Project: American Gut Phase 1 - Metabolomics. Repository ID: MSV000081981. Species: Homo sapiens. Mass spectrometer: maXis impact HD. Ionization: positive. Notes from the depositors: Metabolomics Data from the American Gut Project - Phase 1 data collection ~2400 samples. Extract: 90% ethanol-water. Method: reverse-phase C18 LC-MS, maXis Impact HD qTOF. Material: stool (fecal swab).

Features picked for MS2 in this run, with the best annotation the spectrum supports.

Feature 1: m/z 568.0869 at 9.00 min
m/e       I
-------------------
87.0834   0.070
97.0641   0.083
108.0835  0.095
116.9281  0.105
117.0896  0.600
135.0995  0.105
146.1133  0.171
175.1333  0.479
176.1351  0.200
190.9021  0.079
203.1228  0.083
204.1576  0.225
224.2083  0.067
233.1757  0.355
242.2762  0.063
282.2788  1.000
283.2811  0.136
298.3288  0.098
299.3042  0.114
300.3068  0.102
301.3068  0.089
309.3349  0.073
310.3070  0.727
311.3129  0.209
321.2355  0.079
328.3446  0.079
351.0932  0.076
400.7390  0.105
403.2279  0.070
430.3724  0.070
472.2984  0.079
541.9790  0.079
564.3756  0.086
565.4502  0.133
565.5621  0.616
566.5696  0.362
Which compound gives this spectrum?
Not annotated.

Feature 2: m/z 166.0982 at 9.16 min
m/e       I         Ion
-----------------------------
83.0612   0.076
84.0451   0.047     C4H6NO+ (C4H6N2 lost)
124.0867  0.727     C6H10N3+ (C2H2O lost)
125.0877  0.110
148.0853  0.074
166.0969  1.000     C8H12N3O+ (precursor)
Best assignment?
Likely formula C8H11N3O ([M+H]+, ion C8H12N3O+). Class: Organonitrogen compounds. (p = 0.97).
Candidates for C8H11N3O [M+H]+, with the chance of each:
  0.05 N-(4,6-dimethylpyrimidin-2-yl)acetamide, CC(=O)Nc1nc(C)cc(C)n1
  0.05 N-(2,5-dimethylpyrimidin-4-yl)acetamide, CC(=O)Nc1nc(C)ncc1C (in silico)
  0.90 other

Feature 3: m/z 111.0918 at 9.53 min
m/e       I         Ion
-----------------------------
82.0515   0.065
83.0603   0.173     C4H7N2+ (C2H4 lost)
97.0092   0.074
111.0909  1.000     C6H11N2+ (precursor)
What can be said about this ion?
Ion formula C6H11N2+; adduct and structure open. (p = 1.00)

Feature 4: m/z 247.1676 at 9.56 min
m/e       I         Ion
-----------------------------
80.9469   0.185
124.0596  0.043
124.0858  1.000     C6H10N3+
148.0869  0.122     C8H10N3+ (C4H9N3 lost)
228.1392  0.049
247.1679  0.132     C12H19N6+ (precursor)
Identity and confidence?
Ion formula C12H19N6+; adduct and structure open. (p = 0.92)
